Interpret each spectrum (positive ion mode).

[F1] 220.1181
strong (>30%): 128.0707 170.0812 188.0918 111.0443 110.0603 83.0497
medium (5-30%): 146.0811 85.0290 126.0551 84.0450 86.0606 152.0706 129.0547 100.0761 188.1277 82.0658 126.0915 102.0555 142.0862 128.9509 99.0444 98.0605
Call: C9H18NO5+; most likely C9H17NO5 as [M+H]+. No structure assigned. Elutes at 68 s.
Peak assignments: 82.0658: C5H8N+; 83.0497: C5H7O+; 84.0450: C4H6NO+; 85.0290: C4H5O2+; 86.0606: C4H8NO+; 98.0605: C5H8NO+; 99.0444: C5H7O2+; 100.0761: C5H10NO+; 102.0555: C4H8NO2+; 110.0603: C6H8NO+; 111.0443: C6H7O2+; 126.0551: C6H8NO2+; 126.0915: C7H12NO+; 128.0707: C6H10NO2+; 129.0547: C6H9O3+; 142.0862: C7H12NO2+; 146.0811: C6H12NO3+; 152.0706: C8H10NO2+; 170.0812: C8H12NO3+; 188.0918: C8H14NO4+

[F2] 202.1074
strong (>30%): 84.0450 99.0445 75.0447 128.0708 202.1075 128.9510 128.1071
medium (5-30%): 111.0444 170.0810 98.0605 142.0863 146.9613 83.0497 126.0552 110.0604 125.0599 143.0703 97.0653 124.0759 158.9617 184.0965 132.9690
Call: Ion formula C9H16NO4+; adduct and structure open. Elutes at 76 s.
Peak assignments: 75.0447: C3H7O2+; 83.0497: C5H7O+; 84.0450: C4H6NO+; 97.0653: C6H9O+; 98.0605: C5H8NO+; 99.0445: C5H7O2+; 110.0604: C6H8NO+; 111.0444: C6H7O2+; 124.0759: C7H10NO+; 125.0599: C7H9O2+; 126.0552: C6H8NO2+; 128.0708: C6H10NO2+; 128.1071: C7H14NO+; 142.0863: C7H12NO2+; 143.0703: C7H11O3+; 170.0810: C8H12NO3+; 184.0965: C9H14NO3+; 202.1075: C9H16NO4+ (precursor)

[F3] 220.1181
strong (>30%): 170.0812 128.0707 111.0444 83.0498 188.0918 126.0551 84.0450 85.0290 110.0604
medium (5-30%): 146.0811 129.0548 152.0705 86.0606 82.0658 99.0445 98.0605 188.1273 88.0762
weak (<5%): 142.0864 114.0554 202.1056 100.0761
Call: C9H18NO5+; most likely C9H17NO5 as [M+H]+. No structure assigned. Elutes at 61 s.
Peak assignments: 82.0658: C5H8N+; 83.0498: C5H7O+; 84.0450: C4H6NO+; 85.0290: C4H5O2+; 86.0606: C4H8NO+; 88.0762: C4H10NO+; 98.0605: C5H8NO+; 99.0445: C5H7O2+; 110.0604: C6H8NO+; 111.0444: C6H7O2+; 114.0554: C5H8NO2+; 126.0551: C6H8NO2+; 128.0707: C6H10NO2+; 129.0548: C6H9O3+; 142.0864: C7H12NO2+; 146.0811: C6H12NO3+; 152.0705: C8H10NO2+; 170.0812: C8H12NO3+; 188.0918: C8H14NO4+

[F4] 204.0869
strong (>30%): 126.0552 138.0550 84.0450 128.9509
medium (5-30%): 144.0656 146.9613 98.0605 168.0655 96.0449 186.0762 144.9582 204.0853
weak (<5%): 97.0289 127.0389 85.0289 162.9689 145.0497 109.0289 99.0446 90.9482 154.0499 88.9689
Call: Ion formula C8H14NO5+; adduct and structure open. Class: Organooxygen compounds. May be an in-source fragment. Elutes at 51 s.
Peak assignments: 84.0450: C4H6NO+; 96.0449: C5H6NO+; 97.0289: C5H5O2+; 98.0605: C5H8NO+; 126.0552: C6H8NO2+; 127.0389: C6H7O3+; 138.0550: C7H8NO2+; 144.0656: C6H10NO3+; 168.0655: C8H10NO3+; 186.0762: C8H12NO4+; 204.0853: C8H14NO5+ (precursor)

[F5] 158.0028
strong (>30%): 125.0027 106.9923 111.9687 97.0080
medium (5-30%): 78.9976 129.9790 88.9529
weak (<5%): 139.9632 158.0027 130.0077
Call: Not annotated. Elutes at 35 s.

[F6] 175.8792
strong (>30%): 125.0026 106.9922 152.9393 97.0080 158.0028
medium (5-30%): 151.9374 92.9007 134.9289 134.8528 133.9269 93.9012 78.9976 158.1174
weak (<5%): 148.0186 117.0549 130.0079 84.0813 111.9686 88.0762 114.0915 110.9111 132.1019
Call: Not annotated. Elutes at 38 s.

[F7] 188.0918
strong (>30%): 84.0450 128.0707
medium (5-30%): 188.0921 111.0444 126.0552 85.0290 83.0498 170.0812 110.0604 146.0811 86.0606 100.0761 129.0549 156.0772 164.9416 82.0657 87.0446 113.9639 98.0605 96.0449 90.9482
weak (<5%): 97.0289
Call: Ion formula C8H14NO4+; adduct and structure open. May be an in-source fragment. Elutes at 74 s.
Peak assignments: 82.0657: C5H8N+; 83.0498: C5H7O+; 84.0450: C4H6NO+; 85.0290: C4H5O2+; 86.0606: C4H8NO+; 87.0446: C4H7O2+; 96.0449: C5H6NO+; 97.0289: C5H5O2+; 98.0605: C5H8NO+; 100.0761: C5H10NO+; 110.0604: C6H8NO+; 111.0444: C6H7O2+; 126.0552: C6H8NO2+; 128.0707: C6H10NO2+; 129.0549: C6H9O3+; 146.0811: C6H12NO3+; 170.0812: C8H12NO3+; 188.0921: C8H14NO4+ (precursor)

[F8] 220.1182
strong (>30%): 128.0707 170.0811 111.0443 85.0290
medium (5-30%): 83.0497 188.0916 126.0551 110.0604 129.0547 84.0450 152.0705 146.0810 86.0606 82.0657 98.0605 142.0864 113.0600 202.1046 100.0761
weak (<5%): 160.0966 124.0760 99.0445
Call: C9H18NO5+; most likely C9H17NO5 as [M+H]+. No structure assigned. Class: Organooxygen compounds. Elutes at 55 s.
Peak assignments: 82.0657: C5H8N+; 83.0497: C5H7O+; 84.0450: C4H6NO+; 85.0290: C4H5O2+; 86.0606: C4H8NO+; 98.0605: C5H8NO+; 99.0445: C5H7O2+; 100.0761: C5H10NO+; 110.0604: C6H8NO+; 111.0443: C6H7O2+; 113.0600: C6H9O2+; 124.0760: C7H10NO+; 126.0551: C6H8NO2+; 128.0707: C6H10NO2+; 129.0547: C6H9O3+; 142.0864: C7H12NO2+; 146.0810: C6H12NO3+; 152.0705: C8H10NO2+; 160.0966: C7H14NO3+; 170.0811: C8H12NO3+; 188.0916: C8H14NO4+

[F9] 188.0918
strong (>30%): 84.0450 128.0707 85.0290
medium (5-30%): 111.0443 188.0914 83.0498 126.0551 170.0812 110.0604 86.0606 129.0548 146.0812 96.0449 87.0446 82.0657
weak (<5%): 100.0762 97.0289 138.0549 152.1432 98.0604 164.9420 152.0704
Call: Ion formula C8H14NO4+; adduct and structure open. Class: Organooxygen compounds. May be an in-source fragment. Elutes at 67 s.
Peak assignments: 82.0657: C5H8N+; 83.0498: C5H7O+; 84.0450: C4H6NO+; 85.0290: C4H5O2+; 86.0606: C4H8NO+; 87.0446: C4H7O2+; 96.0449: C5H6NO+; 97.0289: C5H5O2+; 100.0762: C5H10NO+; 110.0604: C6H8NO+; 111.0443: C6H7O2+; 126.0551: C6H8NO2+; 128.0707: C6H10NO2+; 129.0548: C6H9O3+; 146.0812: C6H12NO3+; 170.0812: C8H12NO3+; 188.0914: C8H14NO4+ (precursor)

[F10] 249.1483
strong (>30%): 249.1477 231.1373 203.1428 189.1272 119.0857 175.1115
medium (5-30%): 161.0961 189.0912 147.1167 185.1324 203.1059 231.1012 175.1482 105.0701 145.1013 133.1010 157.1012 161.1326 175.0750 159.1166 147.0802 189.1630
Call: C15H21O3+; most likely C15H20O3 as [M+H]+. No structure assigned. Elutes at 9 s.
Peak assignments: 105.0701: C8H9+; 119.0857: C9H11+; 147.0802: C10H11O+; 147.1167: C11H15+; 161.1326: C12H17+; 175.0750: C11H11O2+; 175.1482: C13H19+; 185.1324: C14H17+; 189.0912: C12H13O2+; 189.1272: C13H17O+; 203.1059: C13H15O2+; 203.1428: C14H19O+; 231.1373: C15H19O2+; 249.1477: C15H21O3+ (precursor)

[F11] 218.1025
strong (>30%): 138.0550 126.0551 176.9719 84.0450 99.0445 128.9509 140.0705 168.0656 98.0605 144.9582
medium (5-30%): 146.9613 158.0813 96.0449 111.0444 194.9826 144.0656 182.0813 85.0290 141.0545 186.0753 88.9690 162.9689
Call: Ion formula C9H16NO5+; adduct and structure open. Elutes at 64 s.
Peak assignments: 84.0450: C4H6NO+; 85.0290: C4H5O2+; 96.0449: C5H6NO+; 98.0605: C5H8NO+; 99.0445: C5H7O2+; 111.0444: C6H7O2+; 126.0551: C6H8NO2+; 138.0550: C7H8NO2+; 140.0705: C7H10NO2+; 141.0545: C7H9O3+; 144.0656: C6H10NO3+; 158.0813: C7H12NO3+; 168.0656: C8H10NO3+; 182.0813: C9H12NO3+; 186.0753: C8H12NO4+

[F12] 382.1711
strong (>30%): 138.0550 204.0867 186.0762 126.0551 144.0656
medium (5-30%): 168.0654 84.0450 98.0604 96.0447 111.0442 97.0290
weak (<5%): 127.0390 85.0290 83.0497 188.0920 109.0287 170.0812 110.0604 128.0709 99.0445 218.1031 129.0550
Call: C15H28NO10+; most likely C15H27NO10 as [M+H]+. No structure assigned. Class: Organooxygen compounds. Elutes at 60 s.
Peak assignments: 83.0497: C5H7O+; 84.0450: C4H6NO+; 85.0290: C4H5O2+; 96.0447: C5H6NO+; 97.0290: C5H5O2+; 98.0604: C5H8NO+; 111.0442: C6H7O2+; 126.0551: C6H8NO2+; 127.0390: C6H7O3+; 138.0550: C7H8NO2+; 144.0656: C6H10NO3+; 168.0654: C8H10NO3+; 186.0762: C8H12NO4+; 204.0867: C8H14NO5+

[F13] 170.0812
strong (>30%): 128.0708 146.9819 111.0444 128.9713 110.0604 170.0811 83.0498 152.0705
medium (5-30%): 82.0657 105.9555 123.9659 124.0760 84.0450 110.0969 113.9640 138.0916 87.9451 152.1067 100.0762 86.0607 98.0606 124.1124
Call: Ion formula C8H12NO3+; adduct and structure open. May be an in-source fragment. Elutes at 74 s.
Peak assignments: 82.0657: C5H8N+; 83.0498: C5H7O+; 84.0450: C4H6NO+; 86.0607: C4H8NO+; 98.0606: C5H8NO+; 100.0762: C5H10NO+; 110.0604: C6H8NO+; 111.0444: C6H7O2+; 124.0760: C7H10NO+; 128.0708: C6H10NO2+; 152.0705: C8H10NO2+; 170.0811: C8H12NO3+ (precursor)

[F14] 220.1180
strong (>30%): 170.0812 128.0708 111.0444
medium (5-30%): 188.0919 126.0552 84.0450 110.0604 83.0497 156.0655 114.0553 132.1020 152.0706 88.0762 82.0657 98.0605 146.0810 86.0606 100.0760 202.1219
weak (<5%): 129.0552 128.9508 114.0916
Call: C9H18NO5+; most likely C9H17NO5 as [M+H]+. No structure assigned. Elutes at 87 s.
Peak assignments: 82.0657: C5H8N+; 83.0497: C5H7O+; 84.0450: C4H6NO+; 86.0606: C4H8NO+; 88.0762: C4H10NO+; 98.0605: C5H8NO+; 100.0760: C5H10NO+; 110.0604: C6H8NO+; 111.0444: C6H7O2+; 114.0553: C5H8NO2+; 114.0916: C6H12NO+; 126.0552: C6H8NO2+; 128.0708: C6H10NO2+; 129.0552: C6H9O3+; 132.1020: C6H14NO2+; 146.0810: C6H12NO3+; 152.0706: C8H10NO2+; 156.0655: C7H10NO3+; 170.0812: C8H12NO3+; 188.0919: C8H14NO4+

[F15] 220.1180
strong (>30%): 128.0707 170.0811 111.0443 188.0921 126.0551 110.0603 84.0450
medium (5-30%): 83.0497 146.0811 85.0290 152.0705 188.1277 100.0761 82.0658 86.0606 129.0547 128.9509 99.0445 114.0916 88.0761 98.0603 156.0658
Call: C9H18NO5+; most likely C9H17NO5 as [M+H]+. No structure assigned. Elutes at 74 s.
Peak assignments: 82.0658: C5H8N+; 83.0497: C5H7O+; 84.0450: C4H6NO+; 85.0290: C4H5O2+; 86.0606: C4H8NO+; 88.0761: C4H10NO+; 98.0603: C5H8NO+; 99.0445: C5H7O2+; 100.0761: C5H10NO+; 110.0603: C6H8NO+; 111.0443: C6H7O2+; 114.0916: C6H12NO+; 126.0551: C6H8NO2+; 128.0707: C6H10NO2+; 129.0547: C6H9O3+; 146.0811: C6H12NO3+; 152.0705: C8H10NO2+; 156.0658: C7H10NO3+; 170.0811: C8H12NO3+; 188.0921: C8H14NO4+

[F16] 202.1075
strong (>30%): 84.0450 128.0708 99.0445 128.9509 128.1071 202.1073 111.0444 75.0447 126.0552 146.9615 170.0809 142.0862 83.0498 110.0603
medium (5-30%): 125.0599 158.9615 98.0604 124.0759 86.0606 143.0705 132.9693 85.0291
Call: Ion formula C9H16NO4+; adduct and structure open. Elutes at 70 s.
Peak assignments: 75.0447: C3H7O2+; 83.0498: C5H7O+; 84.0450: C4H6NO+; 85.0291: C4H5O2+; 86.0606: C4H8NO+; 98.0604: C5H8NO+; 99.0445: C5H7O2+; 110.0603: C6H8NO+; 111.0444: C6H7O2+; 124.0759: C7H10NO+; 125.0599: C7H9O2+; 126.0552: C6H8NO2+; 128.0708: C6H10NO2+; 128.1071: C7H14NO+; 142.0862: C7H12NO2+; 143.0705: C7H11O3+; 170.0809: C8H12NO3+; 202.1073: C9H16NO4+ (precursor)

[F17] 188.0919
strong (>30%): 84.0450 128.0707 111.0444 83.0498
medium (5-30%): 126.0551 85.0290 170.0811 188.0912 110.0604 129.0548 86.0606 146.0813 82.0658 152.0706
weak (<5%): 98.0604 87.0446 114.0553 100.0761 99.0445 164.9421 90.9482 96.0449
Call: Ion formula C8H14NO4+; adduct and structure open. May be an in-source fragment. Elutes at 61 s.
Peak assignments: 82.0658: C5H8N+; 83.0498: C5H7O+; 84.0450: C4H6NO+; 85.0290: C4H5O2+; 86.0606: C4H8NO+; 87.0446: C4H7O2+; 98.0604: C5H8NO+; 110.0604: C6H8NO+; 111.0444: C6H7O2+; 126.0551: C6H8NO2+; 128.0707: C6H10NO2+; 129.0548: C6H9O3+; 146.0813: C6H12NO3+; 152.0706: C8H10NO2+; 170.0811: C8H12NO3+; 188.0912: C8H14NO4+ (precursor)

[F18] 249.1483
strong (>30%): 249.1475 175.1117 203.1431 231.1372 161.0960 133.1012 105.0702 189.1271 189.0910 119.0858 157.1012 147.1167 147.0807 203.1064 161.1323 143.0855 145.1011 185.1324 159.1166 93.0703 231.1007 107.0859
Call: C15H21O3+; most likely C15H20O3 as [M+H]+. No structure assigned. Elutes at 28 s.
Peak assignments: 93.0703: C7H9+; 105.0702: C8H9+; 107.0859: C8H11+; 119.0858: C9H11+; 143.0855: C11H11+; 147.0807: C10H11O+; 147.1167: C11H15+; 161.1323: C12H17+; 185.1324: C14H17+; 189.0910: C12H13O2+; 189.1271: C13H17O+; 203.1064: C13H15O2+; 203.1431: C14H19O+; 231.1372: C15H19O2+; 249.1475: C15H21O3+ (precursor)

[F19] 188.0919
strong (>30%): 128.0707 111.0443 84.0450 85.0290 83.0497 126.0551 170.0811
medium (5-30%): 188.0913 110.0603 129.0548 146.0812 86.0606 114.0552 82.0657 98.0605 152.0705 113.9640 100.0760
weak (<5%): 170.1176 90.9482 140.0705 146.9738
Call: Ion formula C8H14NO4+; adduct and structure open. Class: Organooxygen compounds. May be an in-source fragment. Elutes at 55 s.
Peak assignments: 82.0657: C5H8N+; 83.0497: C5H7O+; 84.0450: C4H6NO+; 85.0290: C4H5O2+; 86.0606: C4H8NO+; 98.0605: C5H8NO+; 100.0760: C5H10NO+; 110.0603: C6H8NO+; 111.0443: C6H7O2+; 114.0552: C5H8NO2+; 126.0551: C6H8NO2+; 128.0707: C6H10NO2+; 129.0548: C6H9O3+; 140.0705: C7H10NO2+; 146.0812: C6H12NO3+; 152.0705: C8H10NO2+; 170.0811: C8H12NO3+; 188.0913: C8H14NO4+ (precursor)

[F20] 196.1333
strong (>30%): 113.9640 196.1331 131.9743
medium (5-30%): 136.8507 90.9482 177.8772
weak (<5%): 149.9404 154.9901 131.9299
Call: No annotation. Elutes at 40 s.

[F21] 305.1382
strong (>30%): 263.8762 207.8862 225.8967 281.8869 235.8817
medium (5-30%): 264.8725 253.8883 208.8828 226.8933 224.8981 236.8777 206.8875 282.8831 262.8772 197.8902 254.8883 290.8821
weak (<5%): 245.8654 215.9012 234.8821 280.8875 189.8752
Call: No confident match or formula. Elutes at 32 s.

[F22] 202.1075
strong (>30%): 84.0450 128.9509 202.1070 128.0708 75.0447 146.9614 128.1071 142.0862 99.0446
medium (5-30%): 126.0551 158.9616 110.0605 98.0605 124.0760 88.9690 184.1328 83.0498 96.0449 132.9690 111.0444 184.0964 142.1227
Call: Ion formula C9H16NO4+; adduct and structure open. Elutes at 64 s.
Candidates for C9H17NO5 [M+H-H2O]+, with the chance of each: COC1OC(C)C(O)C(NC(C)=O)C1O (0.10); something else (0.90)
Peak assignments: 75.0447: C3H7O2+; 83.0498: C5H7O+; 84.0450: C4H6NO+; 96.0449: C5H6NO+; 98.0605: C5H8NO+; 99.0446: C5H7O2+; 110.0605: C6H8NO+; 111.0444: C6H7O2+; 124.0760: C7H10NO+; 126.0551: C6H8NO2+; 128.0708: C6H10NO2+; 128.1071: C7H14NO+; 142.0862: C7H12NO2+; 184.0964: C9H14NO3+; 202.1070: C9H16NO4+ (precursor)

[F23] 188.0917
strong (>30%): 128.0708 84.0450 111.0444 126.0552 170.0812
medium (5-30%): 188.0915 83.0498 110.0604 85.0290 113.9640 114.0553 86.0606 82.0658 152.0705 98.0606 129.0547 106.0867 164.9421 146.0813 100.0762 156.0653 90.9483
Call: Ion formula C8H14NO4+; adduct and structure open. Class: Organooxygen compounds. May be an in-source fragment. Elutes at 86 s.
Peak assignments: 82.0658: C5H8N+; 83.0498: C5H7O+; 84.0450: C4H6NO+; 85.0290: C4H5O2+; 86.0606: C4H8NO+; 98.0606: C5H8NO+; 100.0762: C5H10NO+; 106.0867: C4H12NO2+; 110.0604: C6H8NO+; 111.0444: C6H7O2+; 114.0553: C5H8NO2+; 126.0552: C6H8NO2+; 128.0708: C6H10NO2+; 129.0547: C6H9O3+; 146.0813: C6H12NO3+; 152.0705: C8H10NO2+; 156.0653: C7H10NO3+; 170.0812: C8H12NO3+; 188.0915: C8H14NO4+ (precursor)

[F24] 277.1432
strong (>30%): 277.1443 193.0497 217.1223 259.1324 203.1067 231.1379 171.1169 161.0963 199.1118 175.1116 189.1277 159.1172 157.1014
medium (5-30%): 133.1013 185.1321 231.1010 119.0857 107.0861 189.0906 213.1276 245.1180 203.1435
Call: Ion formula C16H21O4+; adduct and structure open. Elutes at 24 s.
Peak assignments: 107.0861: C8H11+; 119.0857: C9H11+; 171.1169: C13H15+; 185.1321: C14H17+; 189.0906: C12H13O2+; 189.1277: C13H17O+; 193.0497: C10H9O4+; 199.1118: C14H15O+; 203.1067: C13H15O2+; 203.1435: C14H19O+; 213.1276: C15H17O+; 217.1223: C14H17O2+; 231.1010: C14H15O3+; 231.1379: C15H19O2+; 245.1180: C15H17O3+; 259.1324: C16H19O3+; 277.1443: C16H21O4+ (precursor)

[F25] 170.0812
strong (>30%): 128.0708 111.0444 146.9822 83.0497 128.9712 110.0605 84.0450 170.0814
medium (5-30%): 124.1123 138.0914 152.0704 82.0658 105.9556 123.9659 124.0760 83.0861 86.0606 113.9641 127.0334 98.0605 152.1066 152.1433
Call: Ion formula C8H12NO3+; adduct and structure open. May be an in-source fragment. Elutes at 63 s.
Peak assignments: 82.0658: C5H8N+; 83.0497: C5H7O+; 83.0861: C6H11+; 84.0450: C4H6NO+; 86.0606: C4H8NO+; 98.0605: C5H8NO+; 110.0605: C6H8NO+; 111.0444: C6H7O2+; 124.0760: C7H10NO+; 128.0708: C6H10NO2+; 152.0704: C8H10NO2+; 170.0814: C8H12NO3+ (precursor)

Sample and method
Source given for the study: environmental samples
Mass spectrometer: Q Exactive
Preparation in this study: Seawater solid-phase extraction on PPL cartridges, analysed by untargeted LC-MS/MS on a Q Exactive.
Extract: PPL solid-phase extraction
Material: coastal sea water DOM
Title: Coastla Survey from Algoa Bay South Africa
